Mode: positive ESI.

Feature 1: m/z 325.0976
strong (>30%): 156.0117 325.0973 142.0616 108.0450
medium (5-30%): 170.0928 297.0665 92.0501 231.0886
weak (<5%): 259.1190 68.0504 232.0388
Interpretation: Likely formula C13H16N4O4S ([M+H]+, ion C13H17N4O4S+). Class: Benzene and substituted derivatives. RT = 454 s.
Ranked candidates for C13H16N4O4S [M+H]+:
- CCOc1nc(NS(=O)(=O)c2ccc(N)cc2)cc(OC)n1 (in silico), p=9%
- CCOc1cc(NS(=O)(=O)c2ccc(N)cc2)nc(OC)n1 (in silico), p=5%
- CCOc1cc(OC)nc(NS(=O)(=O)c2ccc(N)cc2)n1 (in silico), p=3%
- something else, p=83%
Peak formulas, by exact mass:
- m/z 68.0504 C4H6N+
- m/z 92.0501 C6H6N+
- m/z 108.0450 C6H6NO+
- m/z 142.0616 C5H8N3O2+
- m/z 156.0117 C6H6NO2S+
- m/z 170.0928 C7H12N3O2+
- m/z 231.0886 C11H11N4O2+
- m/z 232.0388 C7H10N3O4S+
- m/z 297.0665 C11H13N4O4S+
- m/z 325.0973 precursor

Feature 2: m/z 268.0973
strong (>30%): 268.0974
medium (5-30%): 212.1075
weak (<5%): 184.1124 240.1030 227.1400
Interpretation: The ion is C16H14NO3+. RT = 613 s.
Ranked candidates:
- Coumarin 343, O=C(O)c1cc2cc3c4c(c2oc1=O)CCCN4CCC3 as [M+H-H2O]+, p=30%
- Cc1cc(=O)oc2c1c(=O)n1c3c(cccc23)CCC1 as [M+H]+, p=4%
- something else, p=66%
Peak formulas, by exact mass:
- m/z 184.1124 C13H14N+
- m/z 212.1075 C14H14NO+
- m/z 240.1030 C15H14NO2+
- m/z 268.0974 precursor

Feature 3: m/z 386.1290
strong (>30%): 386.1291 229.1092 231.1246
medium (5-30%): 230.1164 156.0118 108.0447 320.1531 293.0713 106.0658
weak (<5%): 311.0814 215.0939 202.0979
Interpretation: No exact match. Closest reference: Sulfapyrazole, Cc1cc(NS(=O)(=O)c2ccc(N)cc2)n(-c2ccccc2)n1 ([M+H]+ 329.1067), shifted by +57.0215 (+C2H3NO). (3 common, 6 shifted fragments) So [M+H]+ of C18H19N5O3S. The link is tentative. RT = 584 s.
Peak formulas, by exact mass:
- m/z 106.0658 C7H8N+
- m/z 108.0447 C6H6NO+
- m/z 156.0118 C6H6NO2S+
- m/z 202.0979 C11H12N3O+
- m/z 215.0939 C11H11N4O+
- m/z 229.1092 C12H13N4O+
- m/z 230.1164 C12H14N4O+•
- m/z 231.1246 C12H15N4O+
- m/z 293.0713 C12H13N4O3S+
- m/z 386.1291 precursor

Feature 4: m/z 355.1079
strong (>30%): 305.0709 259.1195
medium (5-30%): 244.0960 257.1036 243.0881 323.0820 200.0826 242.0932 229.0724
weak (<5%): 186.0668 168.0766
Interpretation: Likely formula C14H18N4O5S ([M+H]+, ion C14H19N4O5S+). RT = 452 s.
Peak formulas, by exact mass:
- m/z 168.0766 C7H10N3O2+
- m/z 186.0668 C10H8N3O+
- m/z 200.0826 C11H10N3O+
- m/z 229.0724 C11H9N4O2+
- m/z 242.0932 C13H12N3O2+
- m/z 243.0881 C12H11N4O2+
- m/z 244.0960 C12H12N4O2+•
- m/z 257.1036 C13H13N4O2+
- m/z 259.1195 C13H15N4O2+
- m/z 305.0709 C13H13N4O3S+
- m/z 323.0820 C13H15N4O4S+

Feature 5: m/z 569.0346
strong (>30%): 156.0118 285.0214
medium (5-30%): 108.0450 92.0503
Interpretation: The ion is C20H19Cl2N8O4S2+. Class: Benzene and substituted derivatives. RT = 303 s.
Ranked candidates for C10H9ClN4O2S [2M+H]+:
- Sulfachloropyridazine, Nc1ccc(S(=O)(=O)Nc2ccc(Cl)nn2)cc1, p=30%
- Sulfaclozine, Nc1ccc(S(=O)(=O)Nc2cncc(Cl)n2)cc1, p=12%
- something else, p=58%
Peak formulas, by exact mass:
- m/z 92.0503 C6H6N+
- m/z 108.0450 C6H6NO+

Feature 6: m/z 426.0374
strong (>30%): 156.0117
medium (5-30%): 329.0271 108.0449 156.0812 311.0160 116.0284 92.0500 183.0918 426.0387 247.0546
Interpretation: Likely formula C15H15N5O4S3 ([M+H]+, ion C15H16N5O4S3+). RT = 419 s.
Ranked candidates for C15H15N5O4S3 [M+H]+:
- Cc1nnc(NS(=O)(=O)c2ccc(NS(=O)(=O)c3ccc(N)cc3)cc2)s1 (in silico), p=22%
- something else, p=78%
Peak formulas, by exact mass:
- m/z 92.0500 C6H6N+
- m/z 108.0449 C6H6NO+
- m/z 116.0284 C3H6N3S+
- m/z 156.0117 C6H6NO2S+
- m/z 156.0812 C11H10N+
- m/z 247.0546 C12H11N2O2S+
- m/z 311.0160 C12H11N2O4S2+
- m/z 426.0387 precursor

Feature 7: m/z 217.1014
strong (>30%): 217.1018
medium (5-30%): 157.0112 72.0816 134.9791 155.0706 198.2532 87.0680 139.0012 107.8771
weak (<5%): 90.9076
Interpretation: Not annotated. RT = 422 s

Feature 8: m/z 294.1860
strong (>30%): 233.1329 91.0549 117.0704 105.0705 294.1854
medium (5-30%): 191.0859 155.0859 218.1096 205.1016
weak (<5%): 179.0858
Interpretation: The ion is C20H24NO+. RT = 438 s.
Peak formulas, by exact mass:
- m/z 91.0549 C7H7+
- m/z 105.0705 C8H9+
- m/z 117.0704 C9H9+
- m/z 155.0859 C12H11+
- m/z 179.0858 C14H11+
- m/z 191.0859 C15H11+
- m/z 205.1016 C16H13+
- m/z 233.1329 C18H17+
- m/z 294.1854 precursor

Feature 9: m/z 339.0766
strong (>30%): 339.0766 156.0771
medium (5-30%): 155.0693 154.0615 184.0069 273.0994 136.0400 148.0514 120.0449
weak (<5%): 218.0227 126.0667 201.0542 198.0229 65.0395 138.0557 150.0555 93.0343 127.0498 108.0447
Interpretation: Likely formula C13H14N4O5S ([M+H]+, ion C13H15N4O5S+). RT = 391 s.
Ranked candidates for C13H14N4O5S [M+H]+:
- COc1cc(NS(=O)(=O)c2ccc(NC=O)cc2)nc(OC)n1, p=49%
- COc1cc(OC)nc(NS(=O)(=O)c2ccc(NC=O)cc2)n1 (in silico), p=6%
- something else, p=45%
Peak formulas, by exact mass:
- m/z 65.0395 C5H5+
- m/z 93.0343 C6H5O+
- m/z 108.0447 C6H6NO+
- m/z 120.0449 C7H6NO+
- m/z 126.0667 C5H8N3O+
- m/z 127.0498 C5H7N2O2+
- m/z 136.0400 C7H6NO2+
- m/z 138.0557 C7H8NO2+
- m/z 148.0514 C7H6N3O+
- m/z 154.0615 C6H8N3O2+
- m/z 155.0693 C6H9N3O2+•
- m/z 156.0771 C6H10N3O2+
- m/z 184.0069 C7H6NO3S+
- m/z 198.0229 C8H8NO3S+
- m/z 273.0994 C13H13N4O3+
- m/z 339.0766 precursor

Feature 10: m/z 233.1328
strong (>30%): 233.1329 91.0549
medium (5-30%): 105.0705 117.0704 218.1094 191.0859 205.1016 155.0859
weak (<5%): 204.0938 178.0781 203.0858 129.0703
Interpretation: The ion is C18H17+. RT = 419 s.
Peak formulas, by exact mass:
- m/z 91.0549 C7H7+
- m/z 105.0705 C8H9+
- m/z 117.0704 C9H9+
- m/z 129.0703 C10H9+
- m/z 155.0859 C12H11+
- m/z 191.0859 C15H11+
- m/z 203.0858 C16H11+
- m/z 204.0938 C16H12+•
- m/z 205.1016 C16H13+
- m/z 218.1094 C17H14+•
- m/z 233.1329 precursor

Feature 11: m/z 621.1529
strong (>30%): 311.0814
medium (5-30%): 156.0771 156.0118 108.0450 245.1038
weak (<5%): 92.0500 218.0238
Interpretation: The ion is C24H29N8O8S2+. Class: Benzene and substituted derivatives. RT = 401 s.
Peak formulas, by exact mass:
- m/z 92.0500 C6H6N+
- m/z 108.0450 C6H6NO+
- m/z 156.0118 C6H6NO2S+
- m/z 156.0771 C6H10N3O2+

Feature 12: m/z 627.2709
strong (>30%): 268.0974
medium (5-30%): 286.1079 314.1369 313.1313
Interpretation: The ion is C36H39N2O8+. Class: Coumarins and derivatives. RT = 607 s.
Ranked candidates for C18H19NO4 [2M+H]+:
- Coumarin 314, CCOC(=O)c1cc2cc3c4c(c2oc1=O)CCCN4CCC3, p=30%
- something else, p=70%
Peak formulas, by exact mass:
- m/z 268.0974 C16H14NO3+
- m/z 286.1079 C16H16NO4+
- m/z 313.1313 C18H19NO4+•
- m/z 314.1369 C15H22O7+•

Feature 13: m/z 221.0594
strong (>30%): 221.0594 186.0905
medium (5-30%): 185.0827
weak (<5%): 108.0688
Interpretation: Likely formula C10H9ClN4 ([M+H]+, ion C10H10ClN4+). RT = 308 s.
Ranked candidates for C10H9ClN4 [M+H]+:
- 4-N-(6-chloropyridazin-3-yl)benzene-1,4-diamine, Nc1ccc(Nc2ccc(Cl)nn2)cc1, p=18%
- 4-N-(5-chloropyrimidin-2-yl)benzene-1,4-diamine, Nc1ccc(Nc2ncc(Cl)cn2)cc1, p=4%
- Nc1ccc(Nc2nccc(Cl)n2)cc1 (in silico), p=3%
- something else, p=75%
Peak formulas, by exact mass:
- m/z 185.0827 C10H9N4+
- m/z 186.0905 C10H10N4+•
- m/z 221.0594 precursor

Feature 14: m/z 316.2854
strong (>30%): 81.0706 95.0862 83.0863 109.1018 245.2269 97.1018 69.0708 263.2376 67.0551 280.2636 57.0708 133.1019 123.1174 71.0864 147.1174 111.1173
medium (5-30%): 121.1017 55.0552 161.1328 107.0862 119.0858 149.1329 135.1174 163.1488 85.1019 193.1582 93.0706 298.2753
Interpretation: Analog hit: Neodihydroprotolichesterinic acid | CC1C(=O)OC(CCCCCCCCCC(C)(C)C)C1C(=O)O | [M+NH4]+ | delta -27.9949 | -CO. (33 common, 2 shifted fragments) Formula C18H34O3, [M+NH4]+. The scaffold is a hypothesis. RT = 600 s.
Peak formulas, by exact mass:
- m/z 55.0552 C4H7+
- m/z 57.0708 C4H9+
- m/z 67.0551 C5H7+
- m/z 69.0708 C5H9+
- m/z 71.0864 C5H11+
- m/z 81.0706 C6H9+
- m/z 83.0863 C6H11+
- m/z 85.1019 C6H13+
- m/z 93.0706 C7H9+
- m/z 95.0862 C7H11+
- m/z 97.1018 C7H13+
- m/z 107.0862 C8H11+
- m/z 109.1018 C8H13+
- m/z 111.1173 C8H15+
- m/z 119.0858 C9H11+
- m/z 121.1017 C9H13+
- m/z 123.1174 C9H15+
- m/z 133.1019 C10H13+
- m/z 135.1174 C10H15+
- m/z 147.1174 C11H15+
- m/z 149.1329 C11H17+
- m/z 161.1328 C12H17+
- m/z 163.1488 C12H19+
- m/z 245.2269 C18H29+
- m/z 263.2376 C18H31O+

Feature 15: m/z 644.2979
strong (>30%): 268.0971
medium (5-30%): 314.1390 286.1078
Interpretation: The ion is C36H42N3O8+. Another ion of the same compound would help confirm this. RT = 606 s.
Peak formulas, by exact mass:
- m/z 268.0971 C16H14NO3+
- m/z 286.1078 C16H16NO4+
- m/z 314.1390 C18H20NO4+

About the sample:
MS platform: Q Exactive
Method: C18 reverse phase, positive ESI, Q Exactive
Run type: pooled QC
Dataset: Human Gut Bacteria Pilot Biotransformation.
